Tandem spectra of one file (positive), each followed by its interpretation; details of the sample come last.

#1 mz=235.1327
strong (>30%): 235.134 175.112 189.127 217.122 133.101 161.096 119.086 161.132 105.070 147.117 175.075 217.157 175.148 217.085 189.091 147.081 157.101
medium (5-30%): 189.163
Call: The ion is C14H19O3+. Eluted at 1.6 min.
Peak formulas, by exact mass: 235.134 precursor; 189.127 C13H17O+ (loss of CH2O2); 189.091 C12H13O2+ (loss of C2H6O); 175.112 C12H15O+ (loss of C2H4O2); 161.132 C12H17+ (loss of C2H2O3); 161.096 C11H13O+ (loss of C3H6O2); 157.101 C12H13+ (loss of C2H6O3); 147.117 C11H15+ (loss of C3H4O3); 147.081 C10H11O+ (loss of C4H8O2); 133.101 C10H13+; 119.086 C9H11+; 105.070 C8H9+

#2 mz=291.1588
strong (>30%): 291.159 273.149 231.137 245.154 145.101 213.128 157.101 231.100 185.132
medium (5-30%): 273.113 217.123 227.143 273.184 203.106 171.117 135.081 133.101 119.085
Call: The ion is C17H23O4+. Eluted at 1.6 min.
Peak formulas, by exact mass: 291.159 precursor; 273.149 C17H21O3+ (loss of H2O); 245.154 C16H21O2+ (loss of CH2O2); 227.143 C16H19O+ (loss of CH2O2 + H2O); 217.123 C14H17O2+ (loss of C3H6O2); 213.128 C15H17O+ (loss of C2H6O3); 203.106 C13H15O2+ (loss of C4H8O2); 171.117 C13H15+; 157.101 C12H13+; 145.101 C11H13+; 135.081 C9H11O+; 133.101 C10H13+; 119.085 C9H11+

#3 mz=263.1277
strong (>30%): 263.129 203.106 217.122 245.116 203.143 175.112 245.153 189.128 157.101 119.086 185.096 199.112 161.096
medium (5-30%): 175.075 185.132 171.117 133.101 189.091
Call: The ion is C15H19O4+. Eluted at 1.7 min.
Peak formulas, by exact mass: 263.129 precursor; 217.122 C14H17O2+ (loss of CH2O2); 203.106 C13H15O2+ (loss of C2H4O2); 199.112 C14H15O+ (loss of CH2O2 + H2O); 189.128 C13H17O+ (loss of C2H2O3); 189.091 C12H13O2+ (loss of C3H6O2); 185.132 C14H17+ (loss of CH2O4); 185.096 C13H13O+ (loss of C2H6O3); 175.112 C12H15O+ (loss of C3H4O3); 175.075 C11H11O2+ (loss of C4H8O2); 171.117 C13H15+ (loss of C2H4O4); 161.096 C11H13O+; 157.101 C12H13+; 133.101 C10H13+; 119.086 C9H11+

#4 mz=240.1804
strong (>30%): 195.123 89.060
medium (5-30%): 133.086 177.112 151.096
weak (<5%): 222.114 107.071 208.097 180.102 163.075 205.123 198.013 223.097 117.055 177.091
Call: Ion C10H26NO5+, likely [M+NH4]+ of C10H22O5; structure open. Eluted at 1.7 min.
Peak formulas, by exact mass: 195.123 C8H19O5+ (loss of C2H7N); 177.112 C8H17O4+ (loss of C2H9NO); 151.096 C6H15O4+ (loss of C4H11NO); 89.060 C4H9O2+
Ranked candidates for C10H22O5 [M+NH4]+: 3,6,9,12-Tetraoxatetradecan-1-ol, CCOCCOCCOCCOCCO (0.43); none of these (0.57)

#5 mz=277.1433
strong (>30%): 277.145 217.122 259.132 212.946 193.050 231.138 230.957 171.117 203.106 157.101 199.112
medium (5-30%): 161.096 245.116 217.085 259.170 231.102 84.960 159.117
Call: The ion is C16H21O4+. Eluted at 1.7 min.
Peak formulas, by exact mass: 277.145 precursor; 231.138 C15H19O2+ (loss of CH2O2); 231.102 C14H15O3+ (loss of C2H6O); 217.122 C14H17O2+ (loss of C2H4O2); 203.106 C13H15O2+ (loss of C3H6O2); 199.112 C14H15O+ (loss of C2H6O3); 193.050 C10H9O4+ (loss of C6H12); 171.117 C13H15+; 161.096 C11H13O+; 159.117 C12H15+; 157.101 C12H13+

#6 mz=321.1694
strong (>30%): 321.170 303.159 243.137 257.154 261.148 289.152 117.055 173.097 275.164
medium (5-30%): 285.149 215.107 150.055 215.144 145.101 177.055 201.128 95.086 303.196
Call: The ion is C18H25O5+. Eluted at 1.8 min.
Peak formulas, by exact mass: 321.170 precursor; 303.159 C18H23O4+ (loss of H2O); 285.149 C18H21O3+ (loss of 2 H2O); 275.164 C17H23O3+ (loss of CH2O2); 261.148 C16H21O3+ (loss of C2H4O2); 257.154 C17H21O2+ (loss of CH2O2 + H2O); 215.144 C15H19O+; 215.107 C14H15O2+; 201.128 C14H17O+; 177.055 C10H9O3+; 173.097 C12H13O+; 145.101 C11H13+; 117.055 C5H9O3+; 95.086 C7H11+

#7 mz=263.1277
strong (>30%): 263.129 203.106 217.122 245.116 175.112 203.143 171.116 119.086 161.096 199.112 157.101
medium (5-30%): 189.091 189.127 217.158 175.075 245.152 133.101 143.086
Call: The ion is C15H19O4+. Eluted at 1.8 min.
Peak formulas, by exact mass: 263.129 precursor; 217.122 C14H17O2+ (loss of CH2O2); 203.106 C13H15O2+ (loss of C2H4O2); 199.112 C14H15O+ (loss of CH2O2 + H2O); 189.091 C12H13O2+ (loss of C3H6O2); 175.112 C12H15O+ (loss of C3H4O3); 175.075 C11H11O2+ (loss of C4H8O2); 171.116 C13H15+ (loss of C2H4O4); 161.096 C11H13O+; 157.101 C12H13+; 143.086 C11H11+; 133.101 C10H13+; 119.086 C9H11+

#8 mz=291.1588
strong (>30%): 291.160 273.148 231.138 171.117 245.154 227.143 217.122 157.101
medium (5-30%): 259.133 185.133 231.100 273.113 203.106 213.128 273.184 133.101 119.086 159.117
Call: The ion is C17H23O4+. Eluted at 1.8 min.
Peak formulas, by exact mass: 291.160 precursor; 273.148 C17H21O3+ (loss of H2O); 259.133 C16H19O3+ (loss of CH4O); 245.154 C16H21O2+ (loss of CH2O2); 231.138 C15H19O2+ (loss of C2H4O2); 227.143 C16H19O+ (loss of CH2O2 + H2O); 213.128 C15H17O+ (loss of C2H6O3); 203.106 C13H15O2+ (loss of C4H8O2); 185.133 C14H17+; 171.117 C13H15+; 159.117 C12H15+; 157.101 C12H13+; 133.101 C10H13+; 119.086 C9H11+

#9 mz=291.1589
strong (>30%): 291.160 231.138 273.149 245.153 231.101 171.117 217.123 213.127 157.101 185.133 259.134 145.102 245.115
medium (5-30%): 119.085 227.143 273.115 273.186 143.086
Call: The ion is C17H23O4+. Eluted at 1.9 min.
Peak formulas, by exact mass: 291.160 precursor; 273.149 C17H21O3+ (loss of H2O); 259.134 C16H19O3+ (loss of CH4O); 245.153 C16H21O2+ (loss of CH2O2); 231.138 C15H19O2+ (loss of C2H4O2); 231.101 C14H15O3+ (loss of C3H8O); 227.143 C16H19O+ (loss of CH2O2 + H2O); 217.123 C14H17O2+ (loss of C3H6O2); 213.127 C15H17O+ (loss of C2H6O3); 185.133 C14H17+; 171.117 C13H15+; 157.101 C12H13+; 145.102 C11H13+; 143.086 C11H11+; 119.085 C9H11+

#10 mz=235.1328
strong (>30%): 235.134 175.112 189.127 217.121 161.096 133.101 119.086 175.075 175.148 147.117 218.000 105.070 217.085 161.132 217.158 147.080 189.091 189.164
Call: The ion is C14H19O3+. Eluted at 1.9 min.
Peak formulas, by exact mass: 235.134 precursor; 189.127 C13H17O+ (loss of CH2O2); 189.091 C12H13O2+ (loss of C2H6O); 175.112 C12H15O+ (loss of C2H4O2); 175.075 C11H11O2+ (loss of C3H8O); 161.132 C12H17+ (loss of C2H2O3); 161.096 C11H13O+ (loss of C3H6O2); 147.117 C11H15+ (loss of C3H4O3); 147.080 C10H11O+ (loss of C4H8O2); 133.101 C10H13+; 119.086 C9H11+; 105.070 C8H9+

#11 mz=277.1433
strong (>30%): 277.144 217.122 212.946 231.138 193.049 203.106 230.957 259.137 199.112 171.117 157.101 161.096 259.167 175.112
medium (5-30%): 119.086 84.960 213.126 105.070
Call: The ion is C16H21O4+. Eluted at 1.9 min.
Peak formulas, by exact mass: 277.144 precursor; 231.138 C15H19O2+ (loss of CH2O2); 217.122 C14H17O2+ (loss of C2H4O2); 203.106 C13H15O2+ (loss of C3H6O2); 199.112 C14H15O+ (loss of C2H6O3); 193.049 C10H9O4+ (loss of C6H12); 175.112 C12H15O+; 171.117 C13H15+; 161.096 C11H13O+; 157.101 C12H13+; 119.086 C9H11+; 105.070 C8H9+

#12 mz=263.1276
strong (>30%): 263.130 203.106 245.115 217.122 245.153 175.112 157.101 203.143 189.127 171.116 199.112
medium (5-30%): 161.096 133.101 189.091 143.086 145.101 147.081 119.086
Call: The ion is C15H19O4+. Eluted at 2.0 min.
Peak formulas, by exact mass: 263.130 precursor; 217.122 C14H17O2+ (loss of CH2O2); 203.106 C13H15O2+ (loss of C2H4O2); 199.112 C14H15O+ (loss of CH2O2 + H2O); 189.127 C13H17O+ (loss of C2H2O3); 189.091 C12H13O2+ (loss of C3H6O2); 175.112 C12H15O+ (loss of C3H4O3); 171.116 C13H15+ (loss of C2H4O4); 161.096 C11H13O+; 157.101 C12H13+; 147.081 C10H11O+; 145.101 C11H13+; 143.086 C11H11+; 133.101 C10H13+; 119.086 C9H11+

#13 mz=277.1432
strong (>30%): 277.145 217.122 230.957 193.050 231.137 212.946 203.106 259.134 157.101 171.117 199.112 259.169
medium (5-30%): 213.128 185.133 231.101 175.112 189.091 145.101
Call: The ion is C16H21O4+. Eluted at 2.0 min.
Peak formulas, by exact mass: 277.145 precursor; 259.134 C16H19O3+ (loss of H2O); 217.122 C14H17O2+ (loss of C2H4O2); 213.128 C15H17O+ (loss of CH2O2 + H2O); 199.112 C14H15O+ (loss of C2H6O3); 193.050 C10H9O4+ (loss of C6H12); 189.091 C12H13O2+ (loss of C4H8O2); 185.133 C14H17+ (loss of C2H4O4); 175.112 C12H15O+; 171.117 C13H15+; 157.101 C12H13+; 145.101 C11H13+

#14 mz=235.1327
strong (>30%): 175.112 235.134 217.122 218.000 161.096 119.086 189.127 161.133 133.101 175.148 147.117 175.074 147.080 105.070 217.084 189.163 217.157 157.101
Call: The ion is C14H19O3+. Eluted at 2.1 min.
Peak formulas, by exact mass: 235.134 precursor; 189.127 C13H17O+ (loss of CH2O2); 175.112 C12H15O+ (loss of C2H4O2); 161.133 C12H17+ (loss of C2H2O3); 161.096 C11H13O+ (loss of C3H6O2); 157.101 C12H13+ (loss of C2H6O3); 147.117 C11H15+ (loss of C3H4O3); 147.080 C10H11O+ (loss of C4H8O2); 133.101 C10H13+; 119.086 C9H11+; 105.070 C8H9+

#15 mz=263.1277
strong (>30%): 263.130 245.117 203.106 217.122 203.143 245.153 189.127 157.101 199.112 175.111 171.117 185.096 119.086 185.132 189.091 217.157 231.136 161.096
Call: The ion is C15H19O4+. Eluted at 2.1 min.
Peak formulas, by exact mass: 263.130 precursor; 245.117 C15H17O3+ (loss of H2O); 199.112 C14H15O+ (loss of CH2O2 + H2O); 189.127 C13H17O+ (loss of C2H2O3); 189.091 C12H13O2+ (loss of C3H6O2); 185.132 C14H17+ (loss of CH2O4); 185.096 C13H13O+ (loss of C2H6O3); 175.111 C12H15O+ (loss of C3H4O3); 171.117 C13H15+ (loss of C2H4O4); 161.096 C11H13O+; 157.101 C12H13+; 119.086 C9H11+

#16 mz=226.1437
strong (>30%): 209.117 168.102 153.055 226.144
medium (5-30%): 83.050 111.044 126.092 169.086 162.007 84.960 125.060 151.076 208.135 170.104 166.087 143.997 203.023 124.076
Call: The ion is C12H20NO3+. Eluted at 2.2 min.
Peak formulas, by exact mass: 226.144 precursor; 209.117 C12H17O3+ (loss of NH3); 169.086 C9H13O3+ (loss of C3H7N); 168.102 C9H14NO2+ (loss of C3H6O); 166.087 C9H12NO2+ (loss of C3H8O); 153.055 C8H9O3+ (loss of C4H11N); 151.076 C9H11O2+ (loss of C3H9NO); 126.092 C7H12NO+; 125.060 C7H9O2+; 124.076 C7H10NO+; 111.044 C6H7O2+; 83.050 C5H7O+

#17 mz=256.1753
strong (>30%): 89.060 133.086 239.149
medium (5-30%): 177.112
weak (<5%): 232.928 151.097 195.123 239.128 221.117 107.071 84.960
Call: [M+NH4]+ of C10H22O6: pentaethylene glycol, OCCOCCOCCOCCOCCO. Eluted at 2.3 min.
Peak formulas, by exact mass: 239.149 C10H23O6+ (loss of NH3); 195.123 C8H19O5+ (piece *OCCOCCOCCOCCO); 177.112 C8H17O4+ (piece *CCOCCOCCOCCO); 151.097 C6H15O4+ (piece *OCCOCCOCCO); 133.086 C6H13O3+ (piece *CCOCCOCCO); 89.060 C4H9O2+ (piece *CCOCCO)
Ranked candidates for C10H22O6 [M+NH4]+: pentaethylene glycol, OCCOCCOCCOCCOCCO (0.91); none of these (0.09)

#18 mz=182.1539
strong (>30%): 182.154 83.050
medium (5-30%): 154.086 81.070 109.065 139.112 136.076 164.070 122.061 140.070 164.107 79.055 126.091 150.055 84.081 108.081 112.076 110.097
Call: The ion is C11H20NO+. Eluted at 2.3 min.
Peak formulas, by exact mass: 182.154 precursor; 139.112 C9H15O+ (loss of C2H5N); 126.091 C7H12NO+ (loss of C4H8); 112.076 C6H10NO+ (loss of C5H10); 110.097 C7H12N+ (loss of C4H8O); 109.065 C7H9O+ (loss of C4H11N); 108.081 C7H10N+ (loss of C4H10O); 84.081 C5H10N+ (loss of C6H10O); 83.050 C5H7O+ (loss of C6H13N); 81.070 C6H9+; 79.055 C6H7+

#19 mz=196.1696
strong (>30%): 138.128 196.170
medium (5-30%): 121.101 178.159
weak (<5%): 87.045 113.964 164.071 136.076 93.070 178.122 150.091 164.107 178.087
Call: The ion is C12H22NO+. Eluted at 2.3 min.
Peak formulas, by exact mass: 196.170 precursor; 178.159 C12H20N+ (loss of H2O); 138.128 C9H16N+ (loss of C3H6O); 121.101 C9H13+ (loss of C3H9NO)

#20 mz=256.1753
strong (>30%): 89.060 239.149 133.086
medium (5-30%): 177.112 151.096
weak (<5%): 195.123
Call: [M+NH4]+ of C10H22O6: pentaethylene glycol, OCCOCCOCCOCCOCCO. Class: Organooxygen compounds. Eluted at 2.4 min.
Peak formulas, by exact mass: 239.149 C10H23O6+ (loss of NH3); 195.123 C8H19O5+ (piece *OCCOCCOCCOCCO); 177.112 C8H17O4+ (piece *CCOCCOCCOCCO); 151.096 C6H15O4+ (piece *OCCOCCOCCO); 133.086 C6H13O3+ (piece *CCOCCOCCO); 89.060 C4H9O2+ (piece *CCOCCO)
Ranked candidates for C10H22O6 [M+NH4]+: pentaethylene glycol, OCCOCCOCCOCCOCCO (0.91); none of these (0.09)

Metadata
Source given for the study: environmental samples
Instrument: Q Exactive
Preparation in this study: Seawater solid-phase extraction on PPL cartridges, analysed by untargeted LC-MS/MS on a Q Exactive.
Material: coastal sea water DOM
Extract: PPL solid-phase extraction
Study: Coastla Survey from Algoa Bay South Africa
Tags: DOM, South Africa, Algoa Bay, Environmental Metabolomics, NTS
